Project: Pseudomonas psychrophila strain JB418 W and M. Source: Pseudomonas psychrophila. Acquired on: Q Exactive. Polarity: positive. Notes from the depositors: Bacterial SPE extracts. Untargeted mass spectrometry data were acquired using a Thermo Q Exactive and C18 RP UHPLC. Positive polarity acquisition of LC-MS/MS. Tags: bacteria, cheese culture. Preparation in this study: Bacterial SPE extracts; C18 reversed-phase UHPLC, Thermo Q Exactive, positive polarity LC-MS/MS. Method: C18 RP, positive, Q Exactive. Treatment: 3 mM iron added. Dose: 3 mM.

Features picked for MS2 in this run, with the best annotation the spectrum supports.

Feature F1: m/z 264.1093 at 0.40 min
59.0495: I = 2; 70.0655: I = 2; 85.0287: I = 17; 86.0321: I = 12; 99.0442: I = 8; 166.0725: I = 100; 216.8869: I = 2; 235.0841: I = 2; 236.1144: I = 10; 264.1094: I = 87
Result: C11H14N5O3+; most likely C11H13N5O3 as [M+H]+. No structure assigned. Confidence 0.85.
Assigned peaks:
- 85.0287 C4H5O2+
- 99.0442 C5H7O2+
- 166.0725 C6H8N5O+
- 236.1144 C10H14N5O2+
- 264.1094 C11H14N5O3+ precursor

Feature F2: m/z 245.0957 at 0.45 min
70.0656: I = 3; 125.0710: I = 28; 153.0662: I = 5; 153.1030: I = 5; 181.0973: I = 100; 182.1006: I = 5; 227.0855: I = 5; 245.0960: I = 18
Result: C10H17N2O3S+; most likely C10H16N2O3S as [M+H]+. No structure assigned. Confidence 0.99.
Assigned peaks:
- 125.0710 C6H9N2O+
- 153.0662 C7H9N2O2+
- 153.1030 C8H13N2O+
- 181.0973 C9H13N2O2+
- 227.0855 C10H15N2O2S+
- 245.0960 C10H17N2O3S+ precursor
Candidates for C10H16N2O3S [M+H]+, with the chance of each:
- Cyclo(L-Pro-OMet), C[S+]([O-])CCC1NC(=O)C2CCCN2C1=O (0.56)
- none of these (0.44)

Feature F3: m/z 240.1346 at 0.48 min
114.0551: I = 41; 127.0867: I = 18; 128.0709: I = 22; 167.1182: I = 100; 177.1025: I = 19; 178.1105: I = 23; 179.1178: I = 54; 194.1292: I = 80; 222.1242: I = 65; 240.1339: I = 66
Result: C11H18N3O3+; most likely C11H17N3O3 as [M+H]+. No structure assigned. Confidence 0.70.
Assigned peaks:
- 114.0551 C5H8NO2+
- 127.0867 C6H11N2O+
- 128.0709 C6H10NO2+
- 167.1182 C9H15N2O+
- 177.1025 C10H13N2O+
- 178.1105 C10H14N2O+•
- 179.1178 C10H15N2O+
- 194.1292 C10H16N3O+
- 222.1242 C11H16N3O2+
- 240.1339 C11H18N3O3+ precursor
Candidates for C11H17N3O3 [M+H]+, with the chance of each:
- C=C1CC(C(=O)NC(C(=O)O)C(C)C)NC1=N (0.19)
- none of these (0.81)

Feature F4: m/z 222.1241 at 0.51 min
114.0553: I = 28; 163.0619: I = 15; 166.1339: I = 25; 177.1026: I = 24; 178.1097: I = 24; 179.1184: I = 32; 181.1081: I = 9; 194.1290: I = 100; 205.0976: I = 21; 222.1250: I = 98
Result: Ion formula probably C11H16N3O2+. Confidence 0.81.
Assigned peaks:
- 114.0553 C5H8NO2+
- 166.1339 C9H16N3+
- 177.1026 C10H13N2O+
- 178.1097 C10H14N2O+•
- 179.1184 C10H15N2O+
- 194.1290 C10H16N3O+
- 205.0976 C11H13N2O2+
- 222.1250 C11H16N3O2+ precursor

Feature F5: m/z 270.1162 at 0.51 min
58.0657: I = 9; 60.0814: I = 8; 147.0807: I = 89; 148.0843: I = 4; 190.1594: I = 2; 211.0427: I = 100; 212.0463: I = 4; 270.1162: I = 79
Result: Composition C13H20NO3S+; not identified further. Confidence 0.96.
Assigned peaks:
- 58.0657 C3H8N+
- 60.0814 C3H10N+
- 147.0807 C10H11O+
- 211.0427 C10H11O3S+
- 270.1162 C13H20NO3S+ precursor

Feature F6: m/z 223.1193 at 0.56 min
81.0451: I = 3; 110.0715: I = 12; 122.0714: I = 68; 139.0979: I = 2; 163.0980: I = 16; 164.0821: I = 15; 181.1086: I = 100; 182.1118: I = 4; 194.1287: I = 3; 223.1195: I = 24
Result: C10H15N4O2+; most likely C10H14N4O2 as [M+H]+. No structure assigned. Confidence 0.96.
Assigned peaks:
- 110.0715 C5H8N3+
- 122.0714 C6H8N3+
- 163.0980 C8H11N4+
- 164.0821 C8H10N3O+
- 181.1086 C8H13N4O+
- 223.1195 C10H15N4O2+ precursor
Candidates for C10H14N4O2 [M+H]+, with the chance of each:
- N-[(4-acetamido-2-methylpyrimidin-5-yl)methyl]acetamide, CC(=O)NCc1cnc(C)nc1NC(C)=O (0.16)
- none of these (0.84)

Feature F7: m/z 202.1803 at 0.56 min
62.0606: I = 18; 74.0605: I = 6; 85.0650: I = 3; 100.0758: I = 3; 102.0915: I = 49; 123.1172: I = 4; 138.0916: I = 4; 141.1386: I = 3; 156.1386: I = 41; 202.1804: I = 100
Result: C11H24NO2+; most likely C11H23NO2 as [M+H]+. No structure assigned. Confidence 0.96.
Assigned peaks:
- 62.0606 C2H8NO+
- 74.0605 C3H8NO+
- 85.0650 C5H9O+
- 100.0758 C5H10NO+
- 102.0915 C5H12NO+
- 123.1172 C9H15+
- 156.1386 C9H18NO+
- 202.1804 C11H24NO2+ precursor
Candidates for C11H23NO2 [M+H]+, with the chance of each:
- 4-Hydroxy-1-(2-hydroxyethyl)-2,2,6,6-tetramethylpiperidine, CC1(C)CC(O)CC(C)(C)N1CCO (0.12)
- none of these (0.88)

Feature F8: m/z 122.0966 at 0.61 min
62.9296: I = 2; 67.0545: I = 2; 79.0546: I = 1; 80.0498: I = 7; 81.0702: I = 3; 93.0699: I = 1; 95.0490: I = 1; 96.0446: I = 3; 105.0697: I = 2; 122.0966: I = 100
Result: Composition C8H12N+; not identified further. Confidence 0.95.
Assigned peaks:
- 67.0545 C5H7+
- 79.0546 C6H7+
- 80.0498 C5H6N+
- 81.0702 C6H9+
- 93.0699 C7H9+
- 105.0697 C8H9+
- 122.0966 C8H12N+ precursor

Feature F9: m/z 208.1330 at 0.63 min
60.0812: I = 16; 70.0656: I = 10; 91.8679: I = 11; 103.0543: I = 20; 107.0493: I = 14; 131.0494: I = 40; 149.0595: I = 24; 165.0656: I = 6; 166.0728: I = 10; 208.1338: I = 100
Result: Composition C12H18NO2+; not identified further. Confidence 1.00.
Assigned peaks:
- 60.0812 C3H10N+
- 70.0656 C4H8N+
- 103.0543 C8H7+
- 107.0493 C7H7O+
- 131.0494 C9H7O+
- 149.0595 C9H9O2+
- 208.1338 C12H18NO2+ precursor
Candidates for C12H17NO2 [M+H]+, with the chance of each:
- Phenylalanine betaine, C[N+](C)(C)C(Cc1ccccc1)C(=O)[O-] (0.17)
- none of these (0.83)

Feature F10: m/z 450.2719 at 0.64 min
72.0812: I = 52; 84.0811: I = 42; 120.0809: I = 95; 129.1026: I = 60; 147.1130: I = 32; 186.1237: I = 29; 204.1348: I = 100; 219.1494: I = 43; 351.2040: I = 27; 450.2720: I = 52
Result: C22H36N5O5+; most likely C22H35N5O5 as [M+H]+. No structure assigned. Class: Polypeptides. Confidence 0.99.
Assigned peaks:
- 72.0812 C4H10N+
- 84.0811 C5H10N+
- 120.0809 C8H10N+
- 129.1026 C6H13N2O+
- 147.1130 C6H15N2O2+
- 186.1237 C8H16N3O2+
- 204.1348 C8H18N3O3+
- 219.1494 C13H19N2O+
- 450.2720 C22H36N5O5+ precursor
Candidates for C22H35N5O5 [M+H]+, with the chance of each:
- CC(C)C(N)C(=O)NC(Cc1ccccc1)C(=O)NCC(=O)NC(CCCCN)C(=O)O (in silico) (0.22)
- none of these (0.78)

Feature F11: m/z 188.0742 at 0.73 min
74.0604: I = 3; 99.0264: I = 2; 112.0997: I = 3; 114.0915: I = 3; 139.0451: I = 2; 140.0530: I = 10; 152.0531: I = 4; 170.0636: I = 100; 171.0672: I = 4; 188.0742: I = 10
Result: C8H14NO2S+; most likely C8H13NO2S as [M+H]+. No structure assigned. Confidence 0.99.
Assigned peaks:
- 140.0530 C7H10NS+
- 152.0531 C8H10NS+
- 170.0636 C8H12NOS+
- 188.0742 C8H14NO2S+ precursor

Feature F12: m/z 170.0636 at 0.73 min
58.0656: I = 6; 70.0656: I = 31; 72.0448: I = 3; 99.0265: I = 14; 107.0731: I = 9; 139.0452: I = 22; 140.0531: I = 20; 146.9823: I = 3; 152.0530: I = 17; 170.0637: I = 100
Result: Composition C8H12NOS+; not identified further. Confidence 0.96.
Assigned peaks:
- 58.0656 C3H8N+
- 70.0656 C4H8N+
- 72.0448 C3H6NO+
- 99.0265 C5H7S+
- 107.0731 C7H9N+•
- 139.0452 C7H9NS+•
- 140.0531 C7H10NS+
- 152.0530 C8H10NS+
- 170.0637 C8H12NOS+ precursor

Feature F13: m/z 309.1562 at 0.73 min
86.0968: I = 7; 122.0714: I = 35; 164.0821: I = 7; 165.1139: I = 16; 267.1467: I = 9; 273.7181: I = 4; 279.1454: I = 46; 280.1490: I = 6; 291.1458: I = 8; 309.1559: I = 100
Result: Ion formula probably C14H21N4O4+. Confidence 0.85.
Assigned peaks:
- 86.0968 C5H12N+
- 122.0714 C6H8N3+
- 164.0821 C8H10N3O+
- 165.1139 C8H13N4+
- 279.1454 C13H19N4O3+
- 291.1458 C14H19N4O3+
- 309.1559 C14H21N4O4+ precursor

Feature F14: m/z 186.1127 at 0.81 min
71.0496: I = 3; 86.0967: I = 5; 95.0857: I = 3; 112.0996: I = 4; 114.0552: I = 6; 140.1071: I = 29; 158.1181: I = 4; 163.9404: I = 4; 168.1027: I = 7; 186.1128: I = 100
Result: C9H16NO3+; most likely C9H15NO3 as [M+H]+. No structure assigned. Confidence 0.77.
Assigned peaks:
- 71.0496 C4H7O+
- 86.0967 C5H12N+
- 95.0857 C7H11+
- 114.0552 C5H8NO2+
- 140.1071 C8H14NO+
- 158.1181 C8H16NO2+
- 168.1027 C9H14NO2+
- 186.1128 C9H16NO3+ precursor

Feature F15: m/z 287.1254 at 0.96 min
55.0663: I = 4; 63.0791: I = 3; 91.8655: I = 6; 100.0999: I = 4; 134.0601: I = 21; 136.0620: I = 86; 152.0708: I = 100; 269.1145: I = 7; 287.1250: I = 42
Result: C13H15N6O2+; most likely C13H14N6O2 as [M+H]+. No structure assigned. Confidence 0.90.
Assigned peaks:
- 134.0601 C8H8NO+
- 136.0620 C5H6N5+
- 152.0708 C8H10NO2+
- 269.1145 C13H13N6O+
- 287.1250 C13H15N6O2+ precursor
Candidates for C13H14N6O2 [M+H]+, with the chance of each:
- Cc1ncc(CO)c(CNc2ncnc3nc[nH]c23)c1O (in silico) (0.14)
- none of these (0.86)

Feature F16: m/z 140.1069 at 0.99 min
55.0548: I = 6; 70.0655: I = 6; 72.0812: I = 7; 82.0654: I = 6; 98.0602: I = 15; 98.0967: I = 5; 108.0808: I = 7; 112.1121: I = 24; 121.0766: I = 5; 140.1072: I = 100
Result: Composition C8H14NO+; not identified further. Confidence 0.94.
Assigned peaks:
- 55.0548 C4H7+
- 70.0655 C4H8N+
- 72.0812 C4H10N+
- 82.0654 C5H8N+
- 98.0602 C5H8NO+
- 98.0967 C6H12N+
- 108.0808 C7H10N+
- 112.1121 C7H14N+
- 140.1072 C8H14NO+ precursor

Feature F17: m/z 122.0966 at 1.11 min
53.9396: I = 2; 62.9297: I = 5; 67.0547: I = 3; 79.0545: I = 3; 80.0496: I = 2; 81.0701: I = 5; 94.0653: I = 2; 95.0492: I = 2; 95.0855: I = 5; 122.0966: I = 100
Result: Composition C8H12N+; not identified further. Confidence 0.99.
Assigned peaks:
- 67.0547 C5H7+
- 79.0545 C6H7+
- 80.0496 C5H6N+
- 81.0701 C6H9+
- 94.0653 C6H8N+
- 95.0855 C7H11+
- 122.0966 C8H12N+ precursor

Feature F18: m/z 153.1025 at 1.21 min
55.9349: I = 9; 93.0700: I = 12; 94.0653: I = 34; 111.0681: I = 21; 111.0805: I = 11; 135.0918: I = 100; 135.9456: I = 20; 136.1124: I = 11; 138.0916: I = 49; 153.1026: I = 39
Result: Ion formula probably C8H13N2O+. Confidence 0.86.
Assigned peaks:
- 93.0700 C7H9+
- 94.0653 C6H8N+
- 111.0805 C7H11O+
- 135.0918 C8H11N2+
- 153.1026 C8H13N2O+ precursor

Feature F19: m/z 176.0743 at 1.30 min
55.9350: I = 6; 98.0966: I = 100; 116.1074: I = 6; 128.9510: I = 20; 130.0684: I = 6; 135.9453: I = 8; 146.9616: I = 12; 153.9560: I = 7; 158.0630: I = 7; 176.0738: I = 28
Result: Composition C7H14NO2S+; not identified further. Confidence 0.94.
Assigned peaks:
- 98.0966 C6H12N+
- 116.1074 C6H14NO+
- 130.0684 C6H12NS+
- 158.0630 C7H12NOS+
- 176.0738 C7H14NO2S+ precursor

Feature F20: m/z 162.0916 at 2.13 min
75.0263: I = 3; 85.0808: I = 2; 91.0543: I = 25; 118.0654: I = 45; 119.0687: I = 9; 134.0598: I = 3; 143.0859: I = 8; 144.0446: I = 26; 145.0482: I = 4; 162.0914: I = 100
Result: Composition C10H12NO+; not identified further. Confidence 0.99.
Assigned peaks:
- 91.0543 C7H7+
- 118.0654 C8H8N+
- 134.0598 C8H8NO+
- 162.0914 C10H12NO+ precursor

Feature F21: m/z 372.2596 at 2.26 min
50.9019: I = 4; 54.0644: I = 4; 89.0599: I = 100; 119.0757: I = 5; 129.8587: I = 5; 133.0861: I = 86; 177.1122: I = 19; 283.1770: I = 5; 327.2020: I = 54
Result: C16H38NO8+; most likely C16H34O8 as [M+NH4]+. No structure assigned. Confidence 0.94.
Assigned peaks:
- 89.0599 C4H9O2+
- 133.0861 C6H13O3+
- 177.1122 C8H17O4+
- 327.2020 C14H31O8+
Candidates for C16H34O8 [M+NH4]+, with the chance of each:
- CCOCCOCCOCCOCCOCCOCCOCCO (0.20)
- none of these (0.80)

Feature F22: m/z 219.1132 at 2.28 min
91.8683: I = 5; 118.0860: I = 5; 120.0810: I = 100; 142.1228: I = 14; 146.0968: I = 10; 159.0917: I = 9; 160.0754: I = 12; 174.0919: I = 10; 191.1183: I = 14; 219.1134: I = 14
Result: C12H15N2O2+; most likely C12H14N2O2 as [M+H]+. No structure assigned. Confidence 0.87.
Assigned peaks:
- 120.0810 C8H10N+
- 146.0968 C10H12N+
- 159.0917 C10H11N2+
- 160.0754 C10H10NO+
- 174.0919 C11H12NO+
- 191.1183 C11H15N2O+
- 219.1134 C12H15N2O2+ precursor
Candidates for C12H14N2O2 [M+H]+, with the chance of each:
- Cyclo(L-Phe-Ala), CC1NC(=O)C(Cc2ccccc2)NC1=O (0.31)
- none of these (0.69)

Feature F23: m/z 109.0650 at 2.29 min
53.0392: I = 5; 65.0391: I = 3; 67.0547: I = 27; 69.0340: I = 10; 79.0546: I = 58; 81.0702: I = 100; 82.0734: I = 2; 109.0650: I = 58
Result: Composition C7H9O+; not identified further. Confidence 1.00.
Assigned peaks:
- 53.0392 C4H5+
- 67.0547 C5H7+
- 69.0340 C4H5O+
- 79.0546 C6H7+
- 81.0702 C6H9+
- 109.0650 C7H9O+ precursor

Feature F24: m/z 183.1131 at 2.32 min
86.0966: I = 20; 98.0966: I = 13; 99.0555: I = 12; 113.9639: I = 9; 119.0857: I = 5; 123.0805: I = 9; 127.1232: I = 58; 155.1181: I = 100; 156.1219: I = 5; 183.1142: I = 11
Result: Composition C9H15N2O2+; not identified further. Confidence 0.97.
Assigned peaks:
- 86.0966 C5H12N+
- 98.0966 C6H12N+
- 99.0555 C4H7N2O+
- 123.0805 C8H11O+
- 127.1232 C7H15N2+
- 155.1181 C8H15N2O+
- 183.1142 C9H15N2O2+ precursor
Candidates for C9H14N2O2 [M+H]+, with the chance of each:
- Cyclo(dehydroala-Leu), C=C1NC(=O)C(CC(C)C)NC1=O (0.22)
- Cyclo-(dehydroAla-Ile), C=C1NC(=O)C(C(C)CC)NC1=O (0.04)
- none of these (0.74)

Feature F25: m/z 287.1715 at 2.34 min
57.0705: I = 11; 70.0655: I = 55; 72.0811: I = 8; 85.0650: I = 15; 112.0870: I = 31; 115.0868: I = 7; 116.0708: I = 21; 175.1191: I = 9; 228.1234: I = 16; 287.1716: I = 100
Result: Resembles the [M+H]+ spectrum of Arg-C5:0 (CCCCC(=O)NC(CCCNC(=N)N)C(=O)O, m/z 259.1765); the precursor differs by +CO. Formula C12H22N4O4, [M+H]+. The scaffold is a hypothesis.
Assigned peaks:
- 57.0705 C4H9+
- 70.0655 C4H8N+
- 72.0811 C4H10N+
- 85.0650 C5H9O+
- 112.0870 C5H10N3+
- 115.0868 C5H11N2O+
- 116.0708 C5H10NO2+
- 175.1191 C6H15N4O2+
- 228.1234 C11H18NO4+
- 287.1716 C12H23N4O4+ precursor

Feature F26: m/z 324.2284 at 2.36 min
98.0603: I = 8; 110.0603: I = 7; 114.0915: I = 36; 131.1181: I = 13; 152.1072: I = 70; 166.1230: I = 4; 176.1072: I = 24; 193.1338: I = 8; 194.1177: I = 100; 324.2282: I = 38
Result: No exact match. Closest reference: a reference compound, CC(=O)NCCCCNCc1ccco1 ([M+H]+ 211.1441), shifted by +113.0841 (+C6H11NO). So [M+H]+ of C17H29N3O3. Likely change: a leucine or isoleucine residue added. Treat the relationship as a lead only.
Assigned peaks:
- 98.0603 C5H8NO+
- 110.0603 C6H8NO+
- 114.0915 C6H12NO+
- 131.1181 C6H15N2O+
- 152.1072 C9H14NO+
- 166.1230 C10H16NO+
- 193.1338 C11H17N2O+
- 194.1177 C11H16NO2+
- 324.2282 C17H30N3O3+ precursor

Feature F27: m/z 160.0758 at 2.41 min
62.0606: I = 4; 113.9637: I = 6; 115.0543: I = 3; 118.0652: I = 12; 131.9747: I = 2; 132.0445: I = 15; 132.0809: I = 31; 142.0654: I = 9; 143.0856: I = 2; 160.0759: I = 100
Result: Composition C10H10NO+; not identified further. Confidence 1.00.
Assigned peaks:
- 115.0543 C9H7+
- 118.0652 C8H8N+
- 132.0445 C8H6NO+
- 132.0809 C9H10N+
- 142.0654 C10H8N+
- 160.0759 C10H10NO+ precursor

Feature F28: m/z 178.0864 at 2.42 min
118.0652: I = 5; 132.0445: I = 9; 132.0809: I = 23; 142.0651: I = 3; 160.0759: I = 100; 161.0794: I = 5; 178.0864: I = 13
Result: C10H12NO2+; most likely C10H11NO2 as [M+H]+. No structure assigned. Confidence 0.90.
Assigned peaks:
- 118.0652 C8H8N+
- 132.0445 C8H6NO+
- 132.0809 C9H10N+
- 160.0759 C10H10NO+
- 178.0864 C10H12NO2+ precursor
Candidates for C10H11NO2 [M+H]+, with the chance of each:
- 3-(2-hydroxyethyl)-1,3-dihydroindol-2-one, O=C1Nc2ccccc2C1CCO (0.09)
- 3-hydroxy-1,3,4,5-tetrahydro-1-benzazepin-2-one, O=C1Nc2ccccc2CCC1O (0.08)
- 3a-Hydroxyfuroindoline, OC12CCOC1Nc1ccccc12 (0.04)
- CC1c2ccccc2NC(=O)C1O (in silico) (0.03)
- none of these (0.76)

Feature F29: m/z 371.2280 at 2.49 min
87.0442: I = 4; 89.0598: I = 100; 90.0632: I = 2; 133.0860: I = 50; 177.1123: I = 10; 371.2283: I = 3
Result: [M+H]+ of C16H34O9: Octaethylene glycol, OCCOCCOCCOCCOCCOCCOCCOCCO. Confidence 0.92.
Assigned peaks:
- 87.0442 C4H7O2+
- 89.0598 C4H9O2+ (*CCOCCO)
- 133.0860 C6H13O3+ (*CCOCCOCCO)
- 177.1123 C8H17O4+ (*CCOCCOCCOCCO)
- 371.2283 C16H35O9+ precursor
Candidates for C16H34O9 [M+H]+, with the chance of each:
- Octaethylene glycol, OCCOCCOCCOCCOCCOCCOCCOCCO (0.92)
- none of these (0.08)

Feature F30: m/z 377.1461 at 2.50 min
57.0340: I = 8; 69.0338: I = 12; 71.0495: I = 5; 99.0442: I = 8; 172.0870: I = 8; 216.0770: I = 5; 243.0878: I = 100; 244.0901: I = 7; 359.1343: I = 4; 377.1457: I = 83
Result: [M+H]+ of Riboflavin (C17H20N4O6); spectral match. Cc1cc2nc3c(=O)[nH]c(=O)nc-3n(CC(O)C(O)C(O)CO)c2cc1C.
Assigned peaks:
- 57.0340 C3H5O+
- 69.0338 C4H5O+
- 71.0495 C4H7O+
- 99.0442 C5H7O2+
- 172.0870 C10H10N3+
- 216.0770 C11H10N3O2+
- 243.0878 C12H11N4O2+ (*n1c2nc(=O)[nH]c(=O)c-2nc2cc(C)c(C)cc21)
- 359.1343 C17H19N4O5+
- 377.1457 C17H21N4O6+ precursor

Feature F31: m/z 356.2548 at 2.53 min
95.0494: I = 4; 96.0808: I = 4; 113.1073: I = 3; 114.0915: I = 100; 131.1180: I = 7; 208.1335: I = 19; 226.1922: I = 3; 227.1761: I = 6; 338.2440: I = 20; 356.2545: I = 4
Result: C18H34N3O4+; most likely C18H33N3O4 as [M+H]+. No structure assigned. Confidence 0.96.
Assigned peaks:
- 96.0808 C6H10N+
- 114.0915 C6H12NO+
- 131.1180 C6H15N2O+
- 208.1335 C12H18NO2+
- 227.1761 C12H23N2O2+
- 338.2440 C18H32N3O3+
- 356.2545 C18H34N3O4+ precursor
Candidates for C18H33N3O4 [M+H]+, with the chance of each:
- CC(=O)CCCC(=O)NCCCCCC(=O)NCCCCCC(N)=O (in silico) (0.23)
- none of these (0.77)

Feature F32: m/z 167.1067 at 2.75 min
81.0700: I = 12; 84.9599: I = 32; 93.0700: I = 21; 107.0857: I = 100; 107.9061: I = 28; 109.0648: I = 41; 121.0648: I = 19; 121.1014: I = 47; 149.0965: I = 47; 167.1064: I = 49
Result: Composition C10H15O2+; not identified further. Confidence 1.00.
Assigned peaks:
- 81.0700 C6H9+
- 93.0700 C7H9+
- 107.0857 C8H11+
- 109.0648 C7H9O+
- 121.0648 C8H9O+
- 121.1014 C9H13+
- 149.0965 C10H13O+
- 167.1064 C10H15O2+ precursor

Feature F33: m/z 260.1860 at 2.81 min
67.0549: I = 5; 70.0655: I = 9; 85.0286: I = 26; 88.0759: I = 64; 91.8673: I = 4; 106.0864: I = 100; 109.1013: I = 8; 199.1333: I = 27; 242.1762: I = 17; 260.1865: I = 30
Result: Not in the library, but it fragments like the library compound (O=C(CCCCCCCCCO)N(CCO)CCO) offset by -16.0313 = -CH4. Likely C13H25NO4, observed as [M+H]+. The formula is firmer than the structure.
Assigned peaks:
- 67.0549 C5H7+
- 70.0655 C4H8N+
- 85.0286 C4H5O2+
- 88.0759 C4H10NO+
- 106.0864 C4H12NO2+
- 199.1333 C11H19O3+
- 242.1762 C13H24NO3+
- 260.1865 C13H26NO4+ precursor

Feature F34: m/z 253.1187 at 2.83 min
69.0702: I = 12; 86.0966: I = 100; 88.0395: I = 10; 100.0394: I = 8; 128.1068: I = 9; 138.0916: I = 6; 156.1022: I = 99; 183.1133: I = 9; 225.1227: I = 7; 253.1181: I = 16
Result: Composition C12H17N2O4+; not identified further. Class: Carboxylic acids and derivatives. Confidence 0.98.
Assigned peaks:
- 69.0702 C5H9+
- 86.0966 C5H12N+
- 88.0395 C3H6NO2+
- 100.0394 C4H6NO2+
- 128.1068 C7H14NO+
- 138.0916 C8H12NO+
- 156.1022 C8H14NO2+
- 183.1133 C9H15N2O2+
- 225.1227 C11H17N2O3+
- 253.1181 C12H17N2O4+ precursor

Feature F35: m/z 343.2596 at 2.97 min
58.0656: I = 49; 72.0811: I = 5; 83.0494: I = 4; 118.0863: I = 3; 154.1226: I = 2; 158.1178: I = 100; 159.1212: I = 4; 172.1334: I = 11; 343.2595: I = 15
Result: Formula C18H34N2O4 ([M+H]+), rings plus double bonds: 3. No structure assigned.
Assigned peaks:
- 58.0656 C3H8N+
- 72.0811 C4H10N+
- 158.1178 C8H16NO2+
- 172.1334 C9H18NO2+
- 343.2595 C18H35N2O4+ precursor

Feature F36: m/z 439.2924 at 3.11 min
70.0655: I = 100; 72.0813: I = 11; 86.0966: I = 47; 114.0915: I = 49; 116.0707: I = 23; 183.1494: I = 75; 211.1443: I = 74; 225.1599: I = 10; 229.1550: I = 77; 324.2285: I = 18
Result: C22H39N4O5+; most likely C22H38N4O5 as [M+H]+. No structure assigned. Confidence 0.96.
Assigned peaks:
- 70.0655 C4H8N+
- 72.0813 C4H10N+
- 86.0966 C5H12N+
- 114.0915 C6H12NO+
- 116.0707 C5H10NO2+
- 183.1494 C10H19N2O+
- 211.1443 C11H19N2O2+
- 225.1599 C12H21N2O2+
- 229.1550 C11H21N2O3+
- 324.2285 C17H30N3O3+
Candidates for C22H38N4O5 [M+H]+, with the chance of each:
- CC(C)CC(N)C(=O)N1CCCC1C(=O)N1CCCC1C(=O)NC(CC(C)C)C(=O)O (0.04)
- CCC(C)C(NC(=O)C1CCCN1C(=O)C1CCCN1C(=O)C(N)CC(C)C)C(=O)O (in silico) (0.04)
- CCC(C)C(N)C(=O)N1CCCC1C(=O)N1CCCC1C(=O)NC(C(=O)O)C(C)CC (in silico) (0.03)
- CCC(C)C(N)C(=O)N1CCCC1C(=O)N1CCCC1C(=O)NC(CC(C)C)C(=O)O (in silico) (0.03)
- none of these (0.86)

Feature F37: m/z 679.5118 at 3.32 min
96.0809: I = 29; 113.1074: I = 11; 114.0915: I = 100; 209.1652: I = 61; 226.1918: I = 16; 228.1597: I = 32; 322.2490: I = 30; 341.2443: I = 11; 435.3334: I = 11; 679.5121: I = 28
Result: Composition C36H67N6O6+; not identified further. Class: Lactams. Confidence 0.90.
Assigned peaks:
- 96.0809 C6H10N+
- 113.1074 C6H13N2+
- 114.0915 C6H12NO+
- 209.1652 C12H21N2O+
- 226.1918 C12H24N3O+
- 228.1597 C12H22NO3+
- 322.2490 C18H32N3O2+
- 435.3334 C24H43N4O3+
- 679.5121 C36H67N6O6+ precursor

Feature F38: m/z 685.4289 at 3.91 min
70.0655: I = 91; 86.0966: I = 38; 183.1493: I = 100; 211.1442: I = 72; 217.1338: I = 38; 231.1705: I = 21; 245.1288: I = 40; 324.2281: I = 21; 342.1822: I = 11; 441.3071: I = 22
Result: C36H57N6O7+; most likely C36H56N6O7 as [M+H]+. No structure assigned. Confidence 1.00.
Assigned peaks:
- 70.0655 C4H8N+
- 86.0966 C5H12N+
- 183.1493 C10H19N2O+
- 211.1442 C11H19N2O2+
- 217.1338 C13H17N2O+
- 231.1705 C11H23N2O3+
- 245.1288 C14H17N2O2+
- 324.2281 C17H30N3O3+
- 342.1822 C19H24N3O3+
- 441.3071 C22H41N4O5+
